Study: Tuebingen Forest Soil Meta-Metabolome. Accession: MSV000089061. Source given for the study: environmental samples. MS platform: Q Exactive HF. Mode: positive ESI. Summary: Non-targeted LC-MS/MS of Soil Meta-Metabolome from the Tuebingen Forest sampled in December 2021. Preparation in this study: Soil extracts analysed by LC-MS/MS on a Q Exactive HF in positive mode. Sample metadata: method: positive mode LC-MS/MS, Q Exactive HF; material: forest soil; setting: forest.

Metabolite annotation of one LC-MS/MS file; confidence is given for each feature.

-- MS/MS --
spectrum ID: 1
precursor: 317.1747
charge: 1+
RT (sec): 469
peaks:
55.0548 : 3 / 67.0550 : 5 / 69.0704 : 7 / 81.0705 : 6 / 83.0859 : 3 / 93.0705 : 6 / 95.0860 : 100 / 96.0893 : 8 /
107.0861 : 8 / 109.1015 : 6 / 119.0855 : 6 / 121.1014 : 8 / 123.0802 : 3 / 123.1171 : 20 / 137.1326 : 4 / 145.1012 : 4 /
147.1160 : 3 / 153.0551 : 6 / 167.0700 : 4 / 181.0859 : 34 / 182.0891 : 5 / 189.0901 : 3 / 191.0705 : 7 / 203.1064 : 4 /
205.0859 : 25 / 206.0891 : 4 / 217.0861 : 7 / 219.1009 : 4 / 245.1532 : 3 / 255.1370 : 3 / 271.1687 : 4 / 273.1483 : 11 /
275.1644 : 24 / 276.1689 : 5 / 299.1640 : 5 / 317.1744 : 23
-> Composition C19H25O4+; not identified further.
Annotated peaks: 317.1744 precursor; 299.1640 C19H23O3+; 275.1644 C17H23O3+; 273.1483 C17H21O3+; 217.0861 C13H13O3+; 205.0859 C12H13O3+; 203.1064 C13H15O2+; 191.0705 C11H11O3+; 181.0859 C10H13O3+; 153.0551 C8H9O3+; 137.1326 C10H17+; 123.1171 C9H15+; 119.0855 C9H11+; 109.1015 C8H13+; 107.0861 C8H11+; 95.0860 C7H11+; 93.0705 C7H9+; 81.0705 C6H9+; 69.0704 C5H9+; 67.0550 C5H7+

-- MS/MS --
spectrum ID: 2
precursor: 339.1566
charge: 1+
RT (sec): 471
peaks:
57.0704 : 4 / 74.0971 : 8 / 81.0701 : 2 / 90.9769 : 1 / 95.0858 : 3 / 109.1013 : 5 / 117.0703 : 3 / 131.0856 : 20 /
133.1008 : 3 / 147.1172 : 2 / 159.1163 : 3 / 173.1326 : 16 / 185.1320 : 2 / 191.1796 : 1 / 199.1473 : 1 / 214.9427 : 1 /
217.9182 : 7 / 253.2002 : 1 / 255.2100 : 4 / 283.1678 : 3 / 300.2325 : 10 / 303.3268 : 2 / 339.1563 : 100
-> Composition C19H24NaO4+; not identified further. Another ion of the same compound would help confirm this.
Annotated peaks: 339.1563 precursor; 283.1678 C17H24NaO2+; 185.1320 C14H17+; 173.1326 C13H17+; 159.1163 C12H15+; 147.1172 C11H15+; 131.0856 C10H11+; 117.0703 C9H9+; 109.1013 C8H13+; 95.0858 C7H11+; 81.0701 C6H9+; 57.0704 C4H9+

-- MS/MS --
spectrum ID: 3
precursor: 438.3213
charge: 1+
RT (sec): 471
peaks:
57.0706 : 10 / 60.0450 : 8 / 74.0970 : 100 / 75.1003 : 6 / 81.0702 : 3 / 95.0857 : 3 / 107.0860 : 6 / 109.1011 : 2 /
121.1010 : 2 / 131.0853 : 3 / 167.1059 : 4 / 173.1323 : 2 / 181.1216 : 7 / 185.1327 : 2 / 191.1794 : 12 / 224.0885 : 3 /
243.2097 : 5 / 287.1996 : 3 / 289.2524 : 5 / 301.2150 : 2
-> Composition C25H44NO5+; not identified further.
Annotated peaks: 289.2524 C20H33O+; 191.1794 C14H23+; 107.0860 C8H11+; 57.0706 C4H9+

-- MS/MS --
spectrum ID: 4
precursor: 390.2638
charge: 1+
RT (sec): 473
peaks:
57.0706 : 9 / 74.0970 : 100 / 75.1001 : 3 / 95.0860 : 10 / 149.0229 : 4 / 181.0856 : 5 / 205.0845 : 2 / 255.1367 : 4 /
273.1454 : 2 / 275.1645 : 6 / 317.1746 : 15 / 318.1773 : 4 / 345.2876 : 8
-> Composition C23H36NO4+; not identified further.
Annotated peaks: 317.1746 C19H25O4+; 275.1645 C17H23O3+; 181.0856 C10H13O3+; 95.0860 C7H11+; 74.0970 C4H12N+; 57.0706 C4H9+

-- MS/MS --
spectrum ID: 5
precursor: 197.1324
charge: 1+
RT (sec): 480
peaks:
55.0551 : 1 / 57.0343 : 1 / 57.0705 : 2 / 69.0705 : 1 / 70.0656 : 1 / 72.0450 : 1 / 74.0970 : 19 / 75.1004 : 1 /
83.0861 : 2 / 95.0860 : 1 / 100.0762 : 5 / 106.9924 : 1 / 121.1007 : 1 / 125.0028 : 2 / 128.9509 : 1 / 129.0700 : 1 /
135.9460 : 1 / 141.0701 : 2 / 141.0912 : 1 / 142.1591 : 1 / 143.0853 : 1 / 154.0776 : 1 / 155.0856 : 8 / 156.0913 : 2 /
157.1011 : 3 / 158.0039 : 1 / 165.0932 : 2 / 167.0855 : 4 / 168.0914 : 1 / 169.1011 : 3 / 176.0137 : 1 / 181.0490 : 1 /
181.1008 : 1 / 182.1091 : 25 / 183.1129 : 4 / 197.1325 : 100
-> Composition C15H17+; not identified further.
Annotated peaks: 197.1325 precursor; 182.1091 C14H14+•; 169.1011 C13H13+; 167.0855 C13H11+; 157.1011 C12H13+; 155.0856 C12H11+; 143.0853 C11H11+; 141.0701 C11H9+; 83.0861 C6H11+; 57.0705 C4H9+

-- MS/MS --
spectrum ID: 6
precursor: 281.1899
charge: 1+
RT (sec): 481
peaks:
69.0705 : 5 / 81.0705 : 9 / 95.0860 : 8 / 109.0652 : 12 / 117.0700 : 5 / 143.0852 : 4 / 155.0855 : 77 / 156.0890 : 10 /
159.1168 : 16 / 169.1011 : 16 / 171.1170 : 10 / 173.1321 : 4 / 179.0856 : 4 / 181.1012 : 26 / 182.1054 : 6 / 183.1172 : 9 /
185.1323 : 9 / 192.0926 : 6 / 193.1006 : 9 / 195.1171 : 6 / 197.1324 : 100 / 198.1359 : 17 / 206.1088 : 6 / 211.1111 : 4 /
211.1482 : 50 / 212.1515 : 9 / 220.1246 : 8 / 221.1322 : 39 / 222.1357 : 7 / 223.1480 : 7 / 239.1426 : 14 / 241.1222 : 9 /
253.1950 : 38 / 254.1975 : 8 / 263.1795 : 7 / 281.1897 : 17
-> Composition C20H25O+; not identified further. Likely class: Prenol lipids.
Annotated peaks: 281.1897 precursor; 263.1795 C20H23+; 253.1950 C19H25+; 239.1426 C17H19O+; 223.1480 C17H19+; 221.1322 C17H17+; 211.1482 C16H19+; 197.1324 C15H17+; 195.1171 C15H15+; 185.1323 C14H17+; 183.1172 C14H15+; 181.1012 C14H13+; 171.1170 C13H15+; 169.1011 C13H13+; 159.1168 C12H15+; 155.0855 C12H11+; 143.0852 C11H11+; 117.0700 C9H9+; 109.0652 C7H9O+; 95.0860 C7H11+; 81.0705 C6H9+; 69.0705 C5H9+

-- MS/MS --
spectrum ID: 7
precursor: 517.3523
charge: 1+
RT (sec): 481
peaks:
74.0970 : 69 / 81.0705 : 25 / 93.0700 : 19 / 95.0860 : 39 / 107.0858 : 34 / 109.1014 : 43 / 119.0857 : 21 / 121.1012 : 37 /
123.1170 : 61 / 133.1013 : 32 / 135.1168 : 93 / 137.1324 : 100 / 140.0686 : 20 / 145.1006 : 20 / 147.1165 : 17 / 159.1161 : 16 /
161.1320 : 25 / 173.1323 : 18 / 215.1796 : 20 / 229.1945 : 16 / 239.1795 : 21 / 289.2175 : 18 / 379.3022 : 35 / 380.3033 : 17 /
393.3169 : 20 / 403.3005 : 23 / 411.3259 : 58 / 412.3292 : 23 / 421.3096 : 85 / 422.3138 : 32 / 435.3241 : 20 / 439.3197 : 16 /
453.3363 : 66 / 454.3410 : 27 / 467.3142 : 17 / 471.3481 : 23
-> Ion C31H49O6+, likely [M+H]+ of C31H48O6; structure open.
Annotated peaks: 471.3481 C30H47O4+; 453.3363 C30H45O3+; 411.3259 C28H43O2+; 403.3005 C29H39O+; 393.3169 C28H41O+; 289.2175 C19H29O2+; 239.1795 C18H23+; 215.1796 C16H23+; 173.1323 C13H17+; 161.1320 C12H17+; 147.1165 C11H15+; 145.1006 C11H13+; 137.1324 C10H17+; 135.1168 C10H15+; 123.1170 C9H15+; 119.0857 C9H11+; 109.1014 C8H13+; 107.0858 C8H11+; 95.0860 C7H11+; 93.0700 C7H9+; 81.0705 C6H9+

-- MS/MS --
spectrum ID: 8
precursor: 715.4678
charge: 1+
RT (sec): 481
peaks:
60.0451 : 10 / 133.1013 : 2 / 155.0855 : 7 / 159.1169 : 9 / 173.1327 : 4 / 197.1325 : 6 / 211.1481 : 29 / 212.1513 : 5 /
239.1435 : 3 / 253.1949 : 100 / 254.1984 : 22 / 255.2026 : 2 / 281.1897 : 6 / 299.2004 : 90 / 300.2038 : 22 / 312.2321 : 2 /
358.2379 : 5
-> Composition C44H63N2O6+; not identified further.
Annotated peaks: 358.2379 C22H32NO3+; 299.2004 C20H27O2+; 281.1897 C20H25O+; 253.1949 C19H25+; 211.1481 C16H19+; 197.1325 C15H17+; 159.1169 C12H15+; 155.0855 C12H11+; 60.0451 C2H6NO+
Possible structures for C22H31NO3 [2M+H]+ (probability): CC(=O)NC1CC2C(C)(C(=O)O)CCCC2(C)c2ccc(C(C)C)cc21 (in silico): 21%; none of these: 79%
